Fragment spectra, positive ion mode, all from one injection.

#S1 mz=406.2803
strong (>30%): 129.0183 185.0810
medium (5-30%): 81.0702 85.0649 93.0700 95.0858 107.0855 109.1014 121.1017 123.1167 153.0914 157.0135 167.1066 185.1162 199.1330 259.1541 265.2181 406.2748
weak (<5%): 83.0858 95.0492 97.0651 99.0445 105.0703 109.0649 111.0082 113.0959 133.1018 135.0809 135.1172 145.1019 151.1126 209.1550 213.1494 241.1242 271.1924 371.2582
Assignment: Ion C20H40NO7+, likely [M+NH4]+ of C20H36O7; structure open. Likely class: Carboxylic acids and derivatives. (p = 0.93). Eluted at 10.7 min.
Peak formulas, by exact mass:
259.1541 C13H23O5+
199.1330 C11H19O3+
185.0810 C9H13O4+
167.1066 C10H15O2+
157.0135 C6H5O5+
153.0914 C9H13O2+
133.1018 C10H13+
129.0183 C5H5O4+
123.1167 C9H15+
121.1017 C9H13+
111.0082 C5H3O3+
109.1014 C8H13+
107.0855 C8H11+
99.0445 C5H7O2+
95.0858 C7H11+
95.0492 C6H7O+
93.0700 C7H9+
85.0649 C5H9O+
83.0858 C6H11+
81.0702 C6H9+
Structure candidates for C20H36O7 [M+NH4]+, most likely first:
CCCCCCOC(=O)C(O)(CC(=O)OCCCC)CC(=O)OCCCC: 0.28
CCCCCCOC(=O)CC(O)(CC(=O)OCCCC)C(=O)OCCCC (in silico): 0.15
tributyl 2-ethoxypropane-1,2,3-tricarboxylate, CCCCOC(=O)CC(CC(=O)OCCCC)(OCC)C(=O)OCCCC: 0.04
not listed: 0.53

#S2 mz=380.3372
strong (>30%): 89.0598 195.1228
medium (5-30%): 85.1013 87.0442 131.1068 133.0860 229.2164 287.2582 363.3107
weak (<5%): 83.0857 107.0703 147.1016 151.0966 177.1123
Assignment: 3,6,9,12-Tetraoxatetracosan-1-ol, CCCCCCCCCCCCOCCOCCOCCOCCO or a close isomer (C20H42O5, [M+NH4]+). Likely class: Organooxygen compounds. (p = 0.92). Eluted at 10.9 min.
Peak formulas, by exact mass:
363.3107 C20H43O5+ loss of NH3
287.2582 C17H35O3+ loss of C3H11NO2
195.1228 C8H19O5+
131.1068 C7H15O2+
87.0442 C4H7O2+
85.1013 C6H13+
83.0857 C6H11+
Structure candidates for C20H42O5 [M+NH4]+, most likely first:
3,6,9,12-Tetraoxatetracosan-1-ol, CCCCCCCCCCCCOCCOCCOCCOCCO: 0.33
CCCCCCCCCCOCCOCCOCC(C)OCC(C)O (in silico): 0.07
not listed: 0.60

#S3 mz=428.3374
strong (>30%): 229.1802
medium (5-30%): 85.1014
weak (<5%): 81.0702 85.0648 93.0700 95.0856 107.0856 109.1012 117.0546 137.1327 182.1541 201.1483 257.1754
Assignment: Ion formula probably C24H46NO5+. (p = 0.88). Eluted at 10.8 min.
Peak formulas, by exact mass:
229.1802 C13H25O3+
85.1014 C6H13+

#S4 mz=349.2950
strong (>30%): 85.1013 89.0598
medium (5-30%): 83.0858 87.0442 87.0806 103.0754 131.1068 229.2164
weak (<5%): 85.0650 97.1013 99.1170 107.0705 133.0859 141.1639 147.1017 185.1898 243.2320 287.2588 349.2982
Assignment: The ion is C19H41O5+. Likely class: Organooxygen compounds. (p = 1.00). Eluted at 10.7 min.
Peak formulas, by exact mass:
349.2982 precursor
243.2320 C15H31O2+
229.2164 C14H29O2+
131.1068 C7H15O2+
103.0754 C5H11O2+
87.0806 C5H11O+
87.0442 C4H7O2+
85.1013 C6H13+
83.0858 C6H11+

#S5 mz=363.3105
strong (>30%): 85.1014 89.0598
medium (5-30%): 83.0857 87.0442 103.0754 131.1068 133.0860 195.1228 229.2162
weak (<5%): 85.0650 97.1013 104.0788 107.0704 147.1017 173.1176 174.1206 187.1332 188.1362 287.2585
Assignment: Ion C20H43O5+, likely [M+H]+ of C20H42O5; structure open. (p = 0.98). Eluted at 10.9 min.
Peak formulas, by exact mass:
229.2162 C14H29O2+
195.1228 C8H19O5+
131.1068 C7H15O2+
103.0754 C5H11O2+
87.0442 C4H7O2+
85.1014 C6H13+
85.0650 C5H9O+
83.0857 C6H11+

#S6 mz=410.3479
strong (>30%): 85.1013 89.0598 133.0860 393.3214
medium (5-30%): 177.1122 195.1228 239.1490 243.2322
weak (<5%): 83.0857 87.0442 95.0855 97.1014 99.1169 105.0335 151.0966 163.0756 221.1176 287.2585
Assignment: Ion C21H48NO6+, likely [M+NH4]+ of C21H44O6; structure open. Likely class: Organooxygen compounds. (p = 0.94). Eluted at 10.7 min.
Peak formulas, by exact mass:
393.3214 C21H45O6+ loss of NH3
239.1490 C10H23O6+
195.1228 C8H19O5+
151.0966 C6H15O4+
85.1013 C6H13+

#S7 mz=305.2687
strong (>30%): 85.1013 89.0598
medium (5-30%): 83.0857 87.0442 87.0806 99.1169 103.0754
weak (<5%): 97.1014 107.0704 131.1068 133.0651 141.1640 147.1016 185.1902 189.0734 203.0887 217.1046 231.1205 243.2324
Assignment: Ion C17H37O4+, likely [M+H]+ of C17H36O4; structure open. (p = 0.97). Eluted at 10.7 min.
Peak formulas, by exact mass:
141.1640 C10H21+
131.1068 C7H15O2+
103.0754 C5H11O2+
99.1169 C7H15+
97.1014 C7H13+
87.0806 C5H11O+
87.0442 C4H7O2+
85.1013 C6H13+
83.0857 C6H11+
Structure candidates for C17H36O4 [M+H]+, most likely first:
2-[2-(2-undecoxyethoxy)ethoxy]ethanol, CCCCCCCCCCCOCCOCCOCCO: 0.07
CCCCCCCCCCOCCOCC(C)OCCO (in silico): 0.04
not listed: 0.89

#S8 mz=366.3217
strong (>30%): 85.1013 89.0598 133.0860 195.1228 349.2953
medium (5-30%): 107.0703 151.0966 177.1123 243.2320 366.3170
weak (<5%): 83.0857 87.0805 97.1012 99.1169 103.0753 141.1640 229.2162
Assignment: Ion C19H44NO5+, likely [M+NH4]+ of C19H40O5; structure open. Likely class: Organooxygen compounds. (p = 0.97). Eluted at 10.8 min.
Peak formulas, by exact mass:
349.2953 C19H41O5+ loss of NH3
195.1228 C8H19O5+
151.0966 C6H15O4+
107.0703 C4H11O3+
85.1013 C6H13+
Structure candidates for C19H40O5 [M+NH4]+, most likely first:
2-[2-[2-(2-undecoxyethoxy)ethoxy]ethoxy]ethanol, CCCCCCCCCCCOCCOCCOCCOCCO: 0.49
not listed: 0.51

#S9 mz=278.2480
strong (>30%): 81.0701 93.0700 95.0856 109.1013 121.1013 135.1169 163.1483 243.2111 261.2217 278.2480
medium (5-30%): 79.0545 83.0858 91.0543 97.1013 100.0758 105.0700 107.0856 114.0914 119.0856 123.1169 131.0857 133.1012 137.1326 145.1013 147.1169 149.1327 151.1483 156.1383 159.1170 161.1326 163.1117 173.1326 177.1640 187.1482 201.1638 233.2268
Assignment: The ion is C18H32NO+. (p = 0.96). Eluted at 10.9 min.
Peak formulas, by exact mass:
278.2480 precursor
261.2217 C18H29O+ loss of NH3
243.2111 C18H27+ loss of H2O + NH3
233.2268 C17H29+ loss of CH3NO
201.1638 C15H21+ loss of C3H11NO
177.1640 C13H21+
163.1483 C12H19+
163.1117 C11H15O+
161.1326 C12H17+
156.1383 C9H18NO+
151.1483 C11H19+
149.1327 C11H17+
147.1169 C11H15+
145.1013 C11H13+
137.1326 C10H17+
135.1169 C10H15+
133.1012 C10H13+
131.0857 C10H11+
123.1169 C9H15+
121.1013 C9H13+
119.0856 C9H11+
114.0914 C6H12NO+
109.1013 C8H13+
107.0856 C8H11+
105.0700 C8H9+
100.0758 C5H10NO+
97.1013 C7H13+
95.0856 C7H11+
93.0700 C7H9+
91.0543 C7H7+
83.0858 C6H11+
81.0701 C6H9+
79.0545 C6H7+

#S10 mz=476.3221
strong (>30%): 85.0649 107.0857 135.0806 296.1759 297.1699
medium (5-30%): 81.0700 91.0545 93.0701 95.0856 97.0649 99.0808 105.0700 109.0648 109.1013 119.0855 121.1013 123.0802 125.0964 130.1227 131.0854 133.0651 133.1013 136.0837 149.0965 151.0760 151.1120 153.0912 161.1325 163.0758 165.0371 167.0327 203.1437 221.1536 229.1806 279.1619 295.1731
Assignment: The ion is C24H46NO8+. (p = 0.97). Eluted at 10.9 min.
Peak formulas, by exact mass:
229.1806 C13H25O3+
221.1536 C14H21O2+
203.1437 C14H19O+
163.0758 C10H11O2+
161.1325 C12H17+
153.0912 C9H13O2+
151.1120 C10H15O+
151.0760 C9H11O2+
149.0965 C10H13O+
135.0806 C9H11O+
133.1013 C10H13+
133.0651 C9H9O+
131.0854 C10H11+
125.0964 C8H13O+
123.0802 C8H11O+
121.1013 C9H13+
119.0855 C9H11+
109.1013 C8H13+
109.0648 C7H9O+
107.0857 C8H11+
105.0700 C8H9+
99.0808 C6H11O+
97.0649 C6H9O+
95.0856 C7H11+
93.0701 C7H9+
91.0545 C7H7+
85.0649 C5H9O+
81.0700 C6H9+

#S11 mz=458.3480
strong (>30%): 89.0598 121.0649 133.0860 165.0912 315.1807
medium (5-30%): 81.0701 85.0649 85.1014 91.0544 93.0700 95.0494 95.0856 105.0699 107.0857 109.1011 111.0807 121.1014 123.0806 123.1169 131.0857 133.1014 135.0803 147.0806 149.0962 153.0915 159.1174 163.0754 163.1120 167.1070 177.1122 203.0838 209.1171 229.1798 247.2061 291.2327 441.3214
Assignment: The ion is C25H48NO6+. Likely class: Benzene and substituted derivatives. (p = 1.00). Eluted at 10.7 min.
Peak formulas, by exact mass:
441.3214 C25H45O6+ loss of NH3
315.1807 C16H27O6+
247.2061 C17H27O+
229.1798 C13H25O3+
209.1171 C12H17O3+
167.1070 C10H15O2+
165.0912 C10H13O2+
163.1120 C11H15O+
163.0754 C10H11O2+
159.1174 C12H15+
153.0915 C9H13O2+
149.0962 C10H13O+
147.0806 C10H11O+
135.0803 C9H11O+
133.1014 C10H13+
131.0857 C10H11+
123.1169 C9H15+
123.0806 C8H11O+
121.1014 C9H13+
121.0649 C8H9O+
111.0807 C7H11O+
109.1011 C8H13+
107.0857 C8H11+
105.0699 C8H9+
95.0856 C7H11+
95.0494 C6H7O+
93.0700 C7H9+
91.0544 C7H7+
85.1014 C6H13+
85.0649 C5H9O+
81.0701 C6H9+

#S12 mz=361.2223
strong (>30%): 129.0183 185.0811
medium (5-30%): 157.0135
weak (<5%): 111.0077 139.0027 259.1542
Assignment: Putatively Tributyl citrate (C18H32O7, [M+H]+): CCCCOC(=O)CC(O)(CC(=O)OCCCC)C(=O)OCCCC. (Organic acids and derivatives / Carboxylic acids and derivatives). Eluted at 10.7 min.
Peak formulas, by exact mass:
185.0811 C9H13O4+
157.0135 C6H5O5+
129.0183 C5H5O4+
111.0077 C5H3O3+

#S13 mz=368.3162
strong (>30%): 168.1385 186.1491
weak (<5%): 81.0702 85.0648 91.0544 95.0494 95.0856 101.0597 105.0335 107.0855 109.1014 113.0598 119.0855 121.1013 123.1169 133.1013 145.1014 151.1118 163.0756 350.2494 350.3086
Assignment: Ion C22H42NO3+, likely [M+H]+ of C22H41NO3; structure open. (p = 0.91). Eluted at 10.8 min.
Peak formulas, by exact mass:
186.1491 C10H20NO2+
168.1385 C10H18NO+
121.1013 C9H13+
95.0494 C6H7O+
81.0702 C6H9+

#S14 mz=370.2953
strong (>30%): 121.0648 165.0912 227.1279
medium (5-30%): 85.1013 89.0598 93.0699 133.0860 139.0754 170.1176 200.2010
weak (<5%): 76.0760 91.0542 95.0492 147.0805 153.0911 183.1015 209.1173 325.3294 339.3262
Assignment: The ion is C21H40NO4+. Likely class: Phenol ethers. (p = 1.00). Eluted at 10.8 min.
Peak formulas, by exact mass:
227.1279 C12H19O4+
200.2010 C12H26NO+
170.1176 C9H16NO2+
165.0912 C10H13O2+
153.0911 C9H13O2+
147.0805 C10H11O+
139.0754 C8H11O2+
121.0648 C8H9O+
93.0699 C7H9+
85.1013 C6H13+

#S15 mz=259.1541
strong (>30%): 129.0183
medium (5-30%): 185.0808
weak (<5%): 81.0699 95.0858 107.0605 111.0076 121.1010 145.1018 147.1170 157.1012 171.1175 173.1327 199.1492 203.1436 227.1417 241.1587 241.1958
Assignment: Ion C13H23O5+, likely [M+H]+ of C13H22O5; structure open. (p = 0.92). Eluted at 10.9 min.
Peak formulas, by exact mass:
185.0808 C9H13O4+ loss of C4H10O
129.0183 C5H5O4+
111.0076 C5H3O3+
Structure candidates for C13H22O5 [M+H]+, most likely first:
dibutyl 2-acetylpropanedioate, CCCCOC(=O)C(C(C)=O)C(=O)OCCCC: 0.10
dibutyl 3-oxopentanedioate, CCCCOC(=O)CC(=O)CC(=O)OCCCC: 0.04
not listed: 0.86

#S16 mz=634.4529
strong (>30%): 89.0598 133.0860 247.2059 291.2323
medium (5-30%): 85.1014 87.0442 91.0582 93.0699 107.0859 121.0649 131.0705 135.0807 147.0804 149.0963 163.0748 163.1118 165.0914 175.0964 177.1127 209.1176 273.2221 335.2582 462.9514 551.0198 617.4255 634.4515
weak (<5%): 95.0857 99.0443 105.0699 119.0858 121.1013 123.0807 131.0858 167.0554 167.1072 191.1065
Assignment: Neutral formula C33H60O10 ([M+NH4]+); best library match Nonoxynol-9, SMILES CCCCCCCCCc1ccc(OCCOCCOCCOCCOCCOCCOCCOCCOCCO)cc1. Belongs to Phenol ethers. Eluted at 10.7 min.
Peak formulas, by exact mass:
634.4515 precursor
617.4255 C33H61O10+ loss of NH3
335.2582 C21H35O3+ (*CCOCCOCCOc1ccc(CCCCCCCCC)cc1)
291.2323 C19H31O2+ (*CCOCCOc1ccc(CCCCCCCCC)cc1)
273.2221 C19H29O+
247.2059 C17H27O+ (*CCOc1ccc(CCCCCCCCC)cc1)
209.1176 C12H17O3+
191.1065 C12H15O2+
177.1127 C8H17O4+ (*CCOCCOCCOCCO)
175.0964 C8H15O4+
165.0914 C10H13O2+
163.1118 C11H15O+
149.0963 C10H13O+
147.0804 C10H11O+
135.0807 C9H11O+
133.0860 C6H13O3+ (*CCOCCOCCO)
131.0705 C6H11O3+
121.0649 C8H9O+
119.0858 C9H11+
93.0699 C7H9+
89.0598 C4H9O2+ (*CCOCCO)
87.0442 C4H7O2+
85.1014 C6H13+ (*CCCCCC)

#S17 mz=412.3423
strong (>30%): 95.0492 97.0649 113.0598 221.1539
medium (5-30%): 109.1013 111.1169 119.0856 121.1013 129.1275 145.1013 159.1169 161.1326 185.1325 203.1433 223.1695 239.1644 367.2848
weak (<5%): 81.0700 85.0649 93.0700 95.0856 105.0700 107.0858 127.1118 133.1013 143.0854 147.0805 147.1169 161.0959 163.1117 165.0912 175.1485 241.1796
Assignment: The ion is C24H46NO4+. (p = 0.92). Eluted at 10.9 min.
Peak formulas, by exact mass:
367.2848 C22H39O4+ loss of C2H7N
239.1644 C14H23O3+
223.1695 C14H23O2+
221.1539 C14H21O2+
203.1433 C14H19O+
185.1325 C14H17+
163.1117 C11H15O+
161.1326 C12H17+
159.1169 C12H15+
145.1013 C11H13+
129.1275 C8H17O+
127.1118 C8H15O+
121.1013 C9H13+
119.0856 C9H11+
113.0598 C6H9O2+
111.1169 C8H15+
109.1013 C8H13+
97.0649 C6H9O+
95.0492 C6H7O+

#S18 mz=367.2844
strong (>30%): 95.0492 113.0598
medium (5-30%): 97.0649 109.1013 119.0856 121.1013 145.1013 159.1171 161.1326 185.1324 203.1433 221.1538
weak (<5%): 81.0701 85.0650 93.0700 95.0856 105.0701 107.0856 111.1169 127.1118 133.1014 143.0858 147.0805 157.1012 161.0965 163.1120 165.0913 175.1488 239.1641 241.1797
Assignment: The ion is C22H39O4+. (p = 0.95). Eluted at 11.0 min.
Peak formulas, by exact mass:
221.1538 C14H21O2+
185.1324 C14H17+
163.1120 C11H15O+
161.1326 C12H17+
159.1171 C12H15+
147.0805 C10H11O+
145.1013 C11H13+
121.1013 C9H13+
119.0856 C9H11+
113.0598 C6H9O2+
109.1013 C8H13+
97.0649 C6H9O+
95.0492 C6H7O+

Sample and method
Source given for the study: environmental samples
Acquired on: Q Exactive
Study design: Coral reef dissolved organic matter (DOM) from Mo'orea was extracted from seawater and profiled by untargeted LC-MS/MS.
Setting: coral reef, Mo'orea
Material: seawater DOM (PPL extract)
Method: Q Exactive LC-MS/MS, PPL extract
Title: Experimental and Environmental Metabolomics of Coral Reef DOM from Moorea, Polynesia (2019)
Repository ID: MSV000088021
